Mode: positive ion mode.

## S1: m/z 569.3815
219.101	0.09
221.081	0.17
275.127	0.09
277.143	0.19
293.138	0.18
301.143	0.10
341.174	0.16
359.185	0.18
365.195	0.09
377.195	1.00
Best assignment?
Likely formula C35H52O6 ([M+H]+, ion C35H53O6+). Retention time: 542 s.
Fragment ions: 377.195 C21H29O6+ loss of C14H24 | 365.195 C20H29O6+ | 359.185 C21H27O5+ | 341.174 C21H25O4+ | 301.143 C18H21O4+ | 293.138 C16H21O5+ | 277.143 C16H21O4+ | 275.127 C16H19O4+ | 221.081 C12H13O4+ | 219.101 C13H15O3+

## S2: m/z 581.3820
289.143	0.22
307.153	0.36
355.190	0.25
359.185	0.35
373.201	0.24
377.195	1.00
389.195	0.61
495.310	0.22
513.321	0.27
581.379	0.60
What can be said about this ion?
Tentative composition C36H53O6+. Retention time: 544 s.
Fragment ions: 581.379 precursor | 513.321 C31H45O6+ loss of C5H8 | 495.310 C31H43O5+ loss of C5H10O | 389.195 C22H29O6+ loss of C14H24 | 377.195 C21H29O6+ | 373.201 C22H29O5+ | 359.185 C21H27O5+ | 355.190 C22H27O4+ | 307.153 C17H23O5+ | 289.143 C17H21O4+

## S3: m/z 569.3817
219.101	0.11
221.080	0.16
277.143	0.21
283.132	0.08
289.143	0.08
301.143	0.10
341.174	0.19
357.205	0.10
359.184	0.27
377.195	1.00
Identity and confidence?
Likely formula C35H52O6 ([M+H]+, ion C35H53O6+). Retention time: 550 s.
Fragment ions: 377.195 C21H29O6+ loss of C14H24 | 359.184 C21H27O5+ | 357.205 C22H29O4+ | 341.174 C21H25O4+ | 301.143 C18H21O4+ | 289.143 C17H21O4+ | 283.132 C18H19O3+ | 277.143 C16H21O4+ | 221.080 C12H13O4+ | 219.101 C13H15O3+

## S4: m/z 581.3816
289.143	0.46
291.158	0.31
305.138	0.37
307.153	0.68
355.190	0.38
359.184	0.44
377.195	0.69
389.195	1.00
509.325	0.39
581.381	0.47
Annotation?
Tentative composition C36H53O6+. Retention time: 555 s.
Fragment ions: 581.381 precursor | 509.325 C32H45O5+ loss of C4H8O | 389.195 C22H29O6+ loss of C14H24 | 377.195 C21H29O6+ | 359.184 C21H27O5+ | 355.190 C22H27O4+ | 307.153 C17H23O5+ | 305.138 C17H21O5+ | 291.158 C17H23O4+ | 289.143 C17H21O4+

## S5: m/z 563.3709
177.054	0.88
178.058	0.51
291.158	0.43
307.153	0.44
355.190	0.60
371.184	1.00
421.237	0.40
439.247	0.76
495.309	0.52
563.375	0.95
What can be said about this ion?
Tentative composition C36H51O5+. Retention time: 557 s.
Fragment ions: 563.375 precursor | 495.309 C31H43O5+ loss of C5H8 | 439.247 C27H35O5+ loss of C9H16 | 421.237 C27H33O4+ loss of C9H18O | 371.184 C22H27O5+ loss of C14H24 | 355.190 C22H27O4+ | 307.153 C17H23O5+ | 291.158 C17H23O4+ | 177.054 C10H9O3+

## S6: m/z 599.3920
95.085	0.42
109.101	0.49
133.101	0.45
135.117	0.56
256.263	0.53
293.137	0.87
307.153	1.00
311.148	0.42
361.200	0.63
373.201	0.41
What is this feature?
Likely formula C36H54O7 ([M+H]+, ion C36H55O7+). Retention time: 559 s.
Fragment ions: 373.201 C22H29O5+ | 361.200 C21H29O5+ | 311.148 C16H23O6+ | 307.153 C17H23O5+ | 293.137 C16H21O5+ | 135.117 C10H15+ | 133.101 C10H13+ | 109.101 C8H13+ | 95.085 C7H11+

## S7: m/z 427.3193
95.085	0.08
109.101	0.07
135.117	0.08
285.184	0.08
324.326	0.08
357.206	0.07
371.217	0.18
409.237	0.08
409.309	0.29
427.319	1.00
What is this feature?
The ion is C28H43O3+. Retention time: 559 s.
Structure candidates for C28H42O3 [M+H]+, most likely first: 5,8-Epidioxyergosta-6,9(11),22-trien-3-ol, CC(C)C(C)C=CC(C)C1CCC2C34C=CC5(CC(O)CCC5(C)C3=CCC12C)OO4 (0.16) | not listed (0.84)
Fragment ions: 427.319 precursor | 409.309 C28H41O2+ loss of H2O | 285.184 C19H25O2+ loss of C9H18O | 135.117 C10H15+ | 109.101 C8H13+ | 95.085 C7H11+

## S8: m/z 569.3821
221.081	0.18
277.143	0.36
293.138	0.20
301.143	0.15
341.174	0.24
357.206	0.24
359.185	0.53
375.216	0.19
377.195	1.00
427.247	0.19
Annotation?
Likely formula C35H52O6 ([M+H]+, ion C35H53O6+). Retention time: 561 s.
Fragment ions: 427.247 C26H35O5+ loss of C9H18O | 377.195 C21H29O6+ loss of C14H24 | 375.216 C22H31O5+ loss of C13H22O | 359.185 C21H27O5+ | 357.206 C22H29O4+ | 341.174 C21H25O4+ | 301.143 C18H21O4+ | 293.138 C16H21O5+ | 277.143 C16H21O4+ | 221.081 C12H13O4+

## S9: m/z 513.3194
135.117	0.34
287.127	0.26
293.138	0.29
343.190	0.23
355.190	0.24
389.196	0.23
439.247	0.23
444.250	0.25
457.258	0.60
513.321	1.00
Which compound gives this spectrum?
The ion is C31H45O6+. Retention time: 565 s.
Fragment ions: 513.321 precursor | 457.258 C27H37O6+ loss of C4H8 | 444.250 C26H36O6+• | 439.247 C27H35O5+ loss of C4H10O | 389.196 C22H29O6+ loss of C9H16 | 355.190 C22H27O4+ loss of C9H18O2 | 343.190 C21H27O4+ loss of C10H18O2 | 293.138 C16H21O5+ | 287.127 C17H19O4+ | 135.117 C10H15+

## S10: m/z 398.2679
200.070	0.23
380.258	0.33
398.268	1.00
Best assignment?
Likely formula C25H35NO3 ([M+H]+, ion C25H36NO3+). Retention time: 576 s.
Fragment ions: 398.268 precursor | 380.258 C25H34NO2+ loss of H2O | 200.070 C12H10NO2+ loss of C13H26O

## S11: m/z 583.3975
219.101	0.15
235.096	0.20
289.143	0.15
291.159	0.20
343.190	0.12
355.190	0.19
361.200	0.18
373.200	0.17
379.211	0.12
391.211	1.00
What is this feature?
Likely formula C36H54O6 ([M+H]+, ion C36H55O6+). Retention time: 585 s.
Fragment ions: 391.211 C22H31O6+ loss of C14H24 | 379.211 C21H31O6+ | 373.200 C22H29O5+ | 361.200 C21H29O5+ | 355.190 C22H27O4+ | 343.190 C21H27O4+ | 291.159 C17H23O4+ | 289.143 C17H21O4+ | 235.096 C13H15O4+ | 219.101 C13H15O3+

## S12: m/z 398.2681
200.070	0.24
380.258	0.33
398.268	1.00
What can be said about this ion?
Likely formula C25H35NO3 ([M+H]+, ion C25H36NO3+). Retention time: 586 s.
Fragment ions: 398.268 precursor | 380.258 C25H34NO2+ loss of H2O | 200.070 C12H10NO2+ loss of C13H26O

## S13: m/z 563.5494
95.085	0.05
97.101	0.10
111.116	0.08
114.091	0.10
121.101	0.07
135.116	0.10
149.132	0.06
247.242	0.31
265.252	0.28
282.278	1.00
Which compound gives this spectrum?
The ion is C36H71N2O2+. Likely class: Fatty Acyls. Retention time: 593 s.
Fragment ions: 282.278 C18H36NO+ | 265.252 C18H33O+ | 247.242 C18H31+ | 149.132 C11H17+ | 135.116 C10H15+ | 121.101 C9H13+ | 114.091 C6H12NO+ | 111.116 C8H15+ | 97.101 C7H13+ | 95.085 C7H11+

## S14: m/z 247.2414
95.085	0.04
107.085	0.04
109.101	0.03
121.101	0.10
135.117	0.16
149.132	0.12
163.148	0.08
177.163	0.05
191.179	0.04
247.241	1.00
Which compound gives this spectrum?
The ion is C18H31+. Retention time: 596 s.
Fragment ions: 247.241 precursor | 191.179 C14H23+ loss of C4H8 | 177.163 C13H21+ loss of C5H10 | 163.148 C12H19+ loss of C6H12 | 149.132 C11H17+ loss of C7H14 | 135.117 C10H15+ loss of C8H16 | 121.101 C9H13+ loss of C9H18 | 109.101 C8H13+ loss of C10H18 | 107.085 C8H11+ loss of C10H20 | 95.085 C7H11+ loss of C11H20

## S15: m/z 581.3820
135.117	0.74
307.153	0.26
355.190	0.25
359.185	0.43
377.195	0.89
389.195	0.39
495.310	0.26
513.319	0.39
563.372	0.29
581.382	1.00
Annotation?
Tentative composition C36H53O6+. Retention time: 598 s.
Fragment ions: 581.382 precursor | 563.372 C36H51O5+ loss of H2O | 513.319 C31H45O6+ loss of C5H8 | 495.310 C31H43O5+ loss of C5H10O | 389.195 C22H29O6+ loss of C14H24 | 377.195 C21H29O6+ | 359.185 C21H27O5+ | 355.190 C22H27O4+ | 307.153 C17H23O5+ | 135.117 C10H15+

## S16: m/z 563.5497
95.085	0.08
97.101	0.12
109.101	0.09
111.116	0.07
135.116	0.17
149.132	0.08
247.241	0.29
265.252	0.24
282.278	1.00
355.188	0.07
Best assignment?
The ion is C36H71N2O2+. Retention time: 603 s.
Fragment ions: 282.278 C18H36NO+ | 265.252 C18H33O+ | 247.241 C18H31+ | 149.132 C11H17+ | 135.116 C10H15+ | 111.116 C8H15+ | 109.101 C8H13+ | 97.101 C7H13+ | 95.085 C7H11+

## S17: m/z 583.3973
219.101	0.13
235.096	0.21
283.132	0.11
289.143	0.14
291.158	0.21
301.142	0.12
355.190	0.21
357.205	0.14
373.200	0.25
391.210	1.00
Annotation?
Likely formula C36H54O6 ([M+H]+, ion C36H55O6+). Retention time: 604 s.
Fragment ions: 391.210 C22H31O6+ loss of C14H24 | 373.200 C22H29O5+ | 357.205 C22H29O4+ | 355.190 C22H27O4+ | 301.142 C18H21O4+ | 291.158 C17H23O4+ | 289.143 C17H21O4+ | 283.132 C18H19O3+ | 235.096 C13H15O4+ | 219.101 C13H15O3+

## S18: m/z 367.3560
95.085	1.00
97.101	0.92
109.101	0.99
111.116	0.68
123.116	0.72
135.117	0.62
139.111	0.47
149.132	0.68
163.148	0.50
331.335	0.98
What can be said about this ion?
Likely formula C24H46O2 ([M+H]+, ion C24H47O2+). Retention time: 606 s.
Fragment ions: 331.335 C24H43+ loss of 2 H2O | 163.148 C12H19+ | 149.132 C11H17+ | 139.111 C9H15O+ | 135.117 C10H15+ | 123.116 C9H15+ | 111.116 C8H15+ | 109.101 C8H13+ | 97.101 C7H13+ | 95.085 C7H11+

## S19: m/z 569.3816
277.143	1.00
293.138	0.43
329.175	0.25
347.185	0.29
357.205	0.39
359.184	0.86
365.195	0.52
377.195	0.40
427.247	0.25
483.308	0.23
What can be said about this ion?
Likely formula C35H52O6 ([M+H]+, ion C35H53O6+). Retention time: 612 s.
Fragment ions: 483.308 C30H43O5+ loss of C5H10O | 427.247 C26H35O5+ loss of C9H18O | 377.195 C21H29O6+ loss of C14H24 | 365.195 C20H29O6+ | 359.184 C21H27O5+ | 357.205 C22H29O4+ | 347.185 C20H27O5+ | 329.175 C20H25O4+ | 293.138 C16H21O5+ | 277.143 C16H21O4+

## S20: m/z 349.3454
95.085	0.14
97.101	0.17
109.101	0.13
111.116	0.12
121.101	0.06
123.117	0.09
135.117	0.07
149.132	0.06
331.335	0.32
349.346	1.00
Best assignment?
The ion is C24H45O+. Retention time: 617 s.
Fragment ions: 349.346 precursor | 331.335 C24H43+ loss of H2O | 149.132 C11H17+ | 135.117 C10H15+ | 123.117 C9H15+ | 121.101 C9H13+ | 111.116 C8H15+ | 109.101 C8H13+ | 97.101 C7H13+ | 95.085 C7H11+

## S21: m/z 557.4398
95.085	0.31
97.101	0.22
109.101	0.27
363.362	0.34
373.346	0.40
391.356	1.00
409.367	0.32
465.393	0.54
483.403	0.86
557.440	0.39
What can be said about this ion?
Tentative composition C32H61O7+. Retention time: 622 s.
Fragment ions: 557.440 precursor | 483.403 C29H55O5+ loss of C3H6O2 | 465.393 C29H53O4+ loss of C3H8O3 | 409.367 C26H49O3+ loss of C6H12O4 | 391.356 C26H47O2+ loss of C6H14O5 | 363.362 C25H47O+ loss of C7H14O6 | 109.101 C8H13+ | 97.101 C7H13+ | 95.085 C7H11+

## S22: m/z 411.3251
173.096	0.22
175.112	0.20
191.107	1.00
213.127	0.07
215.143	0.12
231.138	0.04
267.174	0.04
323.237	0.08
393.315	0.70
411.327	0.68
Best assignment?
Likely formula C28H42O2 ([M+H]+, ion C28H43O2+). Retention time: 623 s.
Structure candidates, most likely first: CC(C)C(C)C=CC(C)C1CCC2C3=C(CCC21C)C1(C)CCC(O)CC1=CC3=O as [M+H]+ (0.44) | Ergosterol peroxide, CC(C)C(C)C=CC(C)C1CCC2C1(C)CCC1C23C=CC2(CC(O)CCC12C)OO3 as [M+H-H2O]+ (0.04) | not listed (0.52)
Fragment ions: 411.327 precursor | 393.315 C28H41O+ loss of H2O | 323.237 C23H31O+ loss of C5H12O | 267.174 C19H23O+ loss of C9H20O | 231.138 C15H19O2+ loss of C13H24 | 215.143 C15H19O+ loss of C13H24O | 213.127 C15H17O+ loss of C13H26O | 191.107 C12H15O2+ | 175.112 C12H15O+ | 173.096 C12H13O+

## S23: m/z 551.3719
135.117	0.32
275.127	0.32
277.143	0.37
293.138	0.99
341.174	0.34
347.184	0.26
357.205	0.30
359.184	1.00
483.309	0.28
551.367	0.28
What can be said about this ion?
Tentative composition C35H51O5+. Retention time: 627 s.
Fragment ions: 551.367 precursor | 483.309 C30H43O5+ loss of C5H8 | 359.184 C21H27O5+ loss of C14H24 | 357.205 C22H29O4+ loss of C13H22O | 347.184 C20H27O5+ | 341.174 C21H25O4+ | 293.138 C16H21O5+ | 277.143 C16H21O4+ | 275.127 C16H19O4+ | 135.117 C10H15+

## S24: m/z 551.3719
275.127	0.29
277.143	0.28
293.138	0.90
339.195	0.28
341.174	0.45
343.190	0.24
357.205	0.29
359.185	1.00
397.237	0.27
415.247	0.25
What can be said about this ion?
Tentative composition C35H51O5+. Likely class: Prenol lipids. Retention time: 637 s.
Fragment ions: 415.247 C25H35O5+ loss of C10H16 | 397.237 C25H33O4+ loss of C10H18O | 359.185 C21H27O5+ loss of C14H24 | 357.205 C22H29O4+ loss of C13H22O | 343.190 C21H27O4+ | 341.174 C21H25O4+ | 339.195 C22H27O3+ | 293.138 C16H21O5+ | 277.143 C16H21O4+ | 275.127 C16H19O4+

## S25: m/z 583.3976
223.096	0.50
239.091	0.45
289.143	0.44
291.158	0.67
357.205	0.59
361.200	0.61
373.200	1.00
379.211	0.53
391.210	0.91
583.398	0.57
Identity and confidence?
Likely formula C36H54O6 ([M+H]+, ion C36H55O6+). Retention time: 637 s.
Fragment ions: 583.398 precursor | 391.210 C22H31O6+ loss of C14H24 | 379.211 C21H31O6+ | 373.200 C22H29O5+ | 361.200 C21H29O5+ | 357.205 C22H29O4+ | 291.158 C17H23O4+ | 289.143 C17H21O4+ | 239.091 C12H15O5+ | 223.096 C12H15O4+

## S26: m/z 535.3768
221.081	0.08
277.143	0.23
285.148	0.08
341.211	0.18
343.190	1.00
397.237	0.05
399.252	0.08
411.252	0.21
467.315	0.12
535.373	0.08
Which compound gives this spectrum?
Tentative composition C35H51O4+. Retention time: 641 s.
Fragment ions: 535.373 precursor | 467.315 C30H43O4+ loss of C5H8 | 411.252 C26H35O4+ loss of C9H16 | 399.252 C25H35O4+ loss of C10H16 | 397.237 C25H33O4+ loss of C10H18 | 343.190 C21H27O4+ loss of C14H24 | 341.211 C22H29O3+ loss of C13H22O | 285.148 C18H21O3+ | 277.143 C16H21O4+ | 221.081 C12H13O4+

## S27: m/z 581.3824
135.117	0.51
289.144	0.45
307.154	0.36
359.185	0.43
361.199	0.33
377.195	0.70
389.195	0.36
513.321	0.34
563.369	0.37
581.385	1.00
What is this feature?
Tentative composition C36H53O6+. Retention time: 641 s.
Fragment ions: 581.385 precursor | 563.369 C36H51O5+ loss of H2O | 513.321 C31H45O6+ loss of C5H8 | 389.195 C22H29O6+ loss of C14H24 | 377.195 C21H29O6+ | 361.199 C21H29O5+ | 359.185 C21H27O5+ | 307.154 C17H23O5+ | 289.144 C17H21O4+ | 135.117 C10H15+

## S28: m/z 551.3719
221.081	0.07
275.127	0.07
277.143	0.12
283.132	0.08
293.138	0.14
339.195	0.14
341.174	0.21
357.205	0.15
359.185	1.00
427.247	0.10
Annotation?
Tentative composition C35H51O5+. Retention time: 653 s.
Fragment ions: 427.247 C26H35O5+ loss of C9H16 | 359.185 C21H27O5+ loss of C14H24 | 357.205 C22H29O4+ loss of C13H22O | 341.174 C21H25O4+ | 339.195 C22H27O3+ | 293.138 C16H21O5+ | 283.132 C18H19O3+ | 277.143 C16H21O4+ | 275.127 C16H19O4+ | 221.081 C12H13O4+

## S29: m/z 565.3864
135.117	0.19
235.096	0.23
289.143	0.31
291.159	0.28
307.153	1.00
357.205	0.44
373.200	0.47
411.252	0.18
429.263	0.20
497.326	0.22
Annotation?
Tentative composition C36H53O5+. Retention time: 661 s.
Fragment ions: 497.326 C31H45O5+ loss of C5H8 | 429.263 C26H37O5+ loss of C10H16 | 411.252 C26H35O4+ loss of C10H18O | 373.200 C22H29O5+ loss of C14H24 | 357.205 C22H29O4+ | 307.153 C17H23O5+ | 291.159 C17H23O4+ | 289.143 C17H21O4+ | 235.096 C13H15O4+ | 135.117 C10H15+

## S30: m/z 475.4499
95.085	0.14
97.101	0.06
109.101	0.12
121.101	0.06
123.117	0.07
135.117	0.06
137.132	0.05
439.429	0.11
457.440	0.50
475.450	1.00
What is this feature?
The ion is C32H59O2+. Likely class: Fatty Acyls. Retention time: 667 s.
Fragment ions: 475.450 precursor | 457.440 C32H57O+ loss of H2O | 439.429 C32H55+ loss of 2 H2O | 137.132 C10H17+ | 135.117 C10H15+ | 123.117 C9H15+ | 121.101 C9H13+ | 109.101 C8H13+ | 97.101 C7H13+ | 95.085 C7H11+

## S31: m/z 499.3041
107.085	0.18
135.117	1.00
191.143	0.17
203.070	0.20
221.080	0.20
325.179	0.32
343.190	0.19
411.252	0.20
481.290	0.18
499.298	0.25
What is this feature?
The ion is C30H43O6+. Retention time: 670 s.
Fragment ions: 499.298 precursor | 411.252 C26H35O4+ loss of C4H8O2 | 343.190 C21H27O4+ loss of C9H16O2 | 325.179 C21H25O3+ loss of C9H18O3 | 221.080 C12H13O4+ | 203.070 C12H11O3+ | 191.143 C13H19O+ | 135.117 C10H15+ | 107.085 C8H11+

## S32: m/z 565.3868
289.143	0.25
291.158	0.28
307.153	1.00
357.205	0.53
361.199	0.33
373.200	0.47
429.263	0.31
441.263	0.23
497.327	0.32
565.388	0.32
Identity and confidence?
The ion is C36H53O5+. Retention time: 671 s.
Fragment ions: 565.388 precursor | 497.327 C31H45O5+ loss of C5H8 | 441.263 C27H37O5+ loss of C9H16 | 429.263 C26H37O5+ loss of C10H16 | 373.200 C22H29O5+ loss of C14H24 | 361.199 C21H29O5+ | 357.205 C22H29O4+ | 307.153 C17H23O5+ | 291.158 C17H23O4+ | 289.143 C17H21O4+

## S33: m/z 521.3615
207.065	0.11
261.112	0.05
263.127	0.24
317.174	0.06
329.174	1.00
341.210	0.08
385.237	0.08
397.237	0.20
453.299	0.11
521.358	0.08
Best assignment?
Formula only (level 4): ion C34H49O4+; adduct uncertain. Retention time: 673 s.
Fragment ions: 521.358 precursor | 453.299 C29H41O4+ loss of C5H8 | 397.237 C25H33O4+ loss of C9H16 | 385.237 C24H33O4+ loss of C10H16 | 341.210 C22H29O3+ loss of C12H20O | 329.174 C20H25O4+ loss of C14H24 | 317.174 C19H25O4+ | 263.127 C15H19O4+ | 261.112 C15H17O4+ | 207.065 C11H11O4+

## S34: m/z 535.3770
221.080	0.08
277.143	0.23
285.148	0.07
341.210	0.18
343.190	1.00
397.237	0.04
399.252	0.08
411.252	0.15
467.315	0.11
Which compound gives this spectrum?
Tentative composition C35H51O4+. Retention time: 674 s.
Fragment ions: 467.315 C30H43O4+ loss of C5H8 | 411.252 C26H35O4+ loss of C9H16 | 399.252 C25H35O4+ loss of C10H16 | 397.237 C25H33O4+ loss of C10H18 | 343.190 C21H27O4+ loss of C14H24 | 341.210 C22H29O3+ loss of C13H22O | 285.148 C18H21O3+ | 277.143 C16H21O4+ | 221.080 C12H13O4+

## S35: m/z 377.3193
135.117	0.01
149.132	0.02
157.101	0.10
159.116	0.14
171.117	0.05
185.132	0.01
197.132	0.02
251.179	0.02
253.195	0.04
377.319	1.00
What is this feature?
Tentative composition C28H41+. Retention time: 675 s.
Fragment ions: 377.319 precursor | 253.195 C19H25+ loss of C9H16 | 251.179 C19H23+ loss of C9H18 | 197.132 C15H17+ loss of C13H24 | 185.132 C14H17+ loss of C14H24 | 171.117 C13H15+ | 159.116 C12H15+ | 157.101 C12H13+ | 149.132 C11H17+ | 135.117 C10H15+

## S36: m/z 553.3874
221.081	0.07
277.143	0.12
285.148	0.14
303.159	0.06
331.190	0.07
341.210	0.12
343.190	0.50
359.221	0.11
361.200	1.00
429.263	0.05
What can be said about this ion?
Likely formula C35H52O5 ([M+H]+, ion C35H53O5+). Retention time: 675 s.
Structure candidates for C35H52O5 [M+H]+, most likely first: CC(C)=CCCC(C)=CCC12CC3CC(C(C)(C)O)C(CC=C(C)C)(C1=O)C(=O)C(C(=O)C(C)C)(C2=O)C3(C)C (0.14) | not listed (0.86)
Fragment ions: 429.263 C26H37O5+ loss of C9H16 | 361.200 C21H29O5+ loss of C14H24 | 359.221 C22H31O4+ loss of C13H22O | 343.190 C21H27O4+ | 341.210 C22H29O3+ | 331.190 C20H27O4+ | 303.159 C18H23O4+ | 285.148 C18H21O3+ | 277.143 C16H21O4+ | 221.081 C12H13O4+

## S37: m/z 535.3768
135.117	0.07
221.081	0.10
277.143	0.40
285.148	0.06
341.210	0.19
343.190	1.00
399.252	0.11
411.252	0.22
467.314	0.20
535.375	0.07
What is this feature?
Tentative composition C35H51O4+. Likely class: Prenol lipids. Retention time: 694 s.
Fragment ions: 535.375 precursor | 467.314 C30H43O4+ loss of C5H8 | 411.252 C26H35O4+ loss of C9H16 | 399.252 C25H35O4+ loss of C10H16 | 343.190 C21H27O4+ loss of C14H24 | 341.210 C22H29O3+ loss of C13H22O | 285.148 C18H21O3+ | 277.143 C16H21O4+ | 221.081 C12H13O4+ | 135.117 C10H15+

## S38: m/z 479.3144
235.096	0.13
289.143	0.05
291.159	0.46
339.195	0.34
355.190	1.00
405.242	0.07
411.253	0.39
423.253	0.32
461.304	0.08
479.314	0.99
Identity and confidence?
The ion is C31H43O4+. Retention time: 704 s.
Fragment ions: 479.314 precursor | 461.304 C31H41O3+ loss of H2O | 423.253 C27H35O4+ loss of C4H8 | 411.253 C26H35O4+ loss of C5H8 | 405.242 C27H33O3+ loss of C4H10O | 355.190 C22H27O4+ loss of C9H16 | 339.195 C22H27O3+ loss of C9H16O | 291.159 C17H23O4+ loss of C14H20 | 289.143 C17H21O4+ loss of C14H22 | 235.096 C13H15O4+

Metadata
Source given for the study: soil microbial community
MS platform: LTQ Orbitrap Velos Pro
Study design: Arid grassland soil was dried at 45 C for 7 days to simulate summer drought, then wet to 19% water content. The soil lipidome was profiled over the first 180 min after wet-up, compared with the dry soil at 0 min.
Treatment: dry soil, no rewetting
Material: arid grassland soil
Method: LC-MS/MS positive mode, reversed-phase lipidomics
Time: 0 min after wet-up
Study: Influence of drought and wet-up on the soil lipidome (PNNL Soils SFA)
